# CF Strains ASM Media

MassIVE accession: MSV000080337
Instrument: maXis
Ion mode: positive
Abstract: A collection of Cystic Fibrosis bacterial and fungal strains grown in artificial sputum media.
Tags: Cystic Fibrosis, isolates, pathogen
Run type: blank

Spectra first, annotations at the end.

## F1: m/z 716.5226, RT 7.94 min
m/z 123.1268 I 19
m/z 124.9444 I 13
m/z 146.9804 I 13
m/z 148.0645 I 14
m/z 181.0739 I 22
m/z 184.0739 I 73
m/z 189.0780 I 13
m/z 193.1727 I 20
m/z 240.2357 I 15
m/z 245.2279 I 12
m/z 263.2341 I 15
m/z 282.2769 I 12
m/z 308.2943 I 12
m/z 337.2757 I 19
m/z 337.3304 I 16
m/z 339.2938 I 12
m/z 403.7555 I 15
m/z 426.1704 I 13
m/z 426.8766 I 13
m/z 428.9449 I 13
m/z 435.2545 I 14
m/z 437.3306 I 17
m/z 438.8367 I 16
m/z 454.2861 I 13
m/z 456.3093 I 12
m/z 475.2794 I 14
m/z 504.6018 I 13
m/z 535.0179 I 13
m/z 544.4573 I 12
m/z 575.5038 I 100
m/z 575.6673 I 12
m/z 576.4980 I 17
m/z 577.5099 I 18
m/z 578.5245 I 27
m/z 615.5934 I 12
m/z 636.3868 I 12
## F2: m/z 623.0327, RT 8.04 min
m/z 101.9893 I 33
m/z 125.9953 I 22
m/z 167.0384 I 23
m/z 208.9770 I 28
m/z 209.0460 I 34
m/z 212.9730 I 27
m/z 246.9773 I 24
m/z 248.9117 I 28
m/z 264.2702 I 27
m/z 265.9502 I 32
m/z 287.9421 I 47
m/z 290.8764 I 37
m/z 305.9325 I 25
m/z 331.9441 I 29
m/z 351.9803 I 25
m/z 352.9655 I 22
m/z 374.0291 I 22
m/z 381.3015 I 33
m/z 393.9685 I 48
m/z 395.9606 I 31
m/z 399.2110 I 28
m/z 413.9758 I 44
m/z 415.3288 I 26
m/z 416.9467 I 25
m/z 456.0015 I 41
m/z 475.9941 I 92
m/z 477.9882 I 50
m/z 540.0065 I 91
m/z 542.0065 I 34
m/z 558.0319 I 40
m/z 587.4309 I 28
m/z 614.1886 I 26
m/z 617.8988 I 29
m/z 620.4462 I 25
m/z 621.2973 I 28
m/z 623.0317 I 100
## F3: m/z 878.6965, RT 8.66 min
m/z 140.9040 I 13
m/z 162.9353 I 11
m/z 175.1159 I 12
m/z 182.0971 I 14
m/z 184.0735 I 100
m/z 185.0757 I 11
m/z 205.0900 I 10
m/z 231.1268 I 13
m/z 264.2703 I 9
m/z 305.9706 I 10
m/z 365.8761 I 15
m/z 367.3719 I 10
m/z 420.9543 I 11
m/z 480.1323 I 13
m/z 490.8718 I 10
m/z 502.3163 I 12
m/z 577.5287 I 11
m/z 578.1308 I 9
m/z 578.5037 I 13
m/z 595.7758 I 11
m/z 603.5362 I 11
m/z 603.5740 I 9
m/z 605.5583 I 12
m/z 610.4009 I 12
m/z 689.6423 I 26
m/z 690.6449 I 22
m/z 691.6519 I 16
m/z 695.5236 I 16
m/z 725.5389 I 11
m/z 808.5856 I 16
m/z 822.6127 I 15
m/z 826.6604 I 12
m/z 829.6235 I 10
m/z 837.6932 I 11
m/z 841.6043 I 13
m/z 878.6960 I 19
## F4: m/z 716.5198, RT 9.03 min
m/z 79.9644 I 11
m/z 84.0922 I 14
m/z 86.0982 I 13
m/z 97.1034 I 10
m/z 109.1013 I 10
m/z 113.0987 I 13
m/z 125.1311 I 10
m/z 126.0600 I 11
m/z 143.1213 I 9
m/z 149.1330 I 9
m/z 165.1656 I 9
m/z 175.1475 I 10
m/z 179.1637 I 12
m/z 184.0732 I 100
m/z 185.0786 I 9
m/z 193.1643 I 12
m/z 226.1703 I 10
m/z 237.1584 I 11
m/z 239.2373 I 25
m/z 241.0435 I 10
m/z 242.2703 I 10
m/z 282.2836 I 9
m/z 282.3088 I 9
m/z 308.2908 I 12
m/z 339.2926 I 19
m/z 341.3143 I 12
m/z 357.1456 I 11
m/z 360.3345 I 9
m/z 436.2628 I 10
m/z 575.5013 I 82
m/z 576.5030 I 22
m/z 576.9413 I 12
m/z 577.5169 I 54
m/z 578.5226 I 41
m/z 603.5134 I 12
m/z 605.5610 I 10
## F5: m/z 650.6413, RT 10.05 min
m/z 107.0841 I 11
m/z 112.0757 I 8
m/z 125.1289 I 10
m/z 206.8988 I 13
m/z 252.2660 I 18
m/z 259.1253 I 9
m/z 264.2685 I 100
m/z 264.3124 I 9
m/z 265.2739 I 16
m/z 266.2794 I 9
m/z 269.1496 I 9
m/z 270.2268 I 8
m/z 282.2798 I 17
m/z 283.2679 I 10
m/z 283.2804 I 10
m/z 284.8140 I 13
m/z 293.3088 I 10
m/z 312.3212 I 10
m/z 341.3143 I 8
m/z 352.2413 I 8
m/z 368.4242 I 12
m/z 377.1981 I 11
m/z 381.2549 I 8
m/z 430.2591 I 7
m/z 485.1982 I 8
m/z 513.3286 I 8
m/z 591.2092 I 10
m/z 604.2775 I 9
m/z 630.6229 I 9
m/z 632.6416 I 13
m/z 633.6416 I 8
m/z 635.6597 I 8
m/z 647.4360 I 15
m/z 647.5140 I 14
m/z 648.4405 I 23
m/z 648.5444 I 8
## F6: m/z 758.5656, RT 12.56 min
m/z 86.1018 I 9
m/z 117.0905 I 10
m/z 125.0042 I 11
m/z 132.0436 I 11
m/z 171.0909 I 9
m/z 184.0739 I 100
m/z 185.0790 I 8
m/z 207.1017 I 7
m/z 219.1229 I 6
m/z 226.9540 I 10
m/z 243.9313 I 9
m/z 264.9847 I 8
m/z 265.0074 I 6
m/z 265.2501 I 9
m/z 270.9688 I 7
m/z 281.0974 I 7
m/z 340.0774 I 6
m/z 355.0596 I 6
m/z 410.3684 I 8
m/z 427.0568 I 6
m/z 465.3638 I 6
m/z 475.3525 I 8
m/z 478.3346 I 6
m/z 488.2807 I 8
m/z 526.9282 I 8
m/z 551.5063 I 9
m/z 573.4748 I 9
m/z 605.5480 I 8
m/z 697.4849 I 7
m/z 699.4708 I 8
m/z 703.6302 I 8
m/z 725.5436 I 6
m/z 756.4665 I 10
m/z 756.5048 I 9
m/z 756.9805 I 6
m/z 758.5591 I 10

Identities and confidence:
F1 (716.5226): Composition C39H75NO8P+; not identified further.
Fragment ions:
  576.4980 C36H66NO4+
  575.5038 C37H67O4+
  475.2794 C24H44O7P+
  456.3093 C21H47NO7P+
  435.2545 C21H40O7P+
  337.2757 C21H37O3+
  308.2943 C20H38NO+
  282.2769 C18H36NO+
  245.2279 C18H29+
  184.0739 C5H15NO4P+
F2 (623.0327): No confident match or formula.
F3 (878.6965): [M+H]+ of PC O-44:5, C52H96NO7P (rule-based lipid annotation).
Fragment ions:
  878.6960 precursor
  689.6423 C45H85O4+
  605.5583 C36H78O4P+
  603.5362 C39H71O4+
  577.5287 C34H74O4P+
  264.2703 C18H34N+
  184.0735 C5H15NO4P+
  182.0971 C13H12N+
F4 (716.5198): Composition C39H75NO8P+; not identified further. Likely class: Glycerophospholipids.
Fragment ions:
  603.5134 C35H72O5P+
  577.5169 C37H69O4+
  575.5013 C37H67O4+
  239.2373 C16H31O+
  184.0732 C5H15NO4P+
  175.1475 C13H19+
  149.1330 C11H17+
  109.1013 C8H13+
F5 (650.6413): [M+H]+ of Cer 18:1;O2/24:0, C42H83NO3 (rule-based lipid annotation).
Fragment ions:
  368.4242 C25H54N+
  282.2798 C18H36NO+
  264.2685 C18H34N+
  112.0757 C6H10NO+
F6 (758.5656): PC 34:2, C42H80NO8P, [M+H]+; phosphatidylcholine by its class-specific fragments. Sum composition; the individual chains are not resolved.
Fragment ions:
  605.5480 C39H73O4+
  551.5063 C35H67O4+
  488.2807 C24H43NO7P+
  475.3525 C26H52O5P+
  219.1229 C10H19O5+
  207.1017 C12H15O3+
  184.0739 C5H15NO4P+
  132.0436 C8H6NO+
  117.0905 C6H13O2+
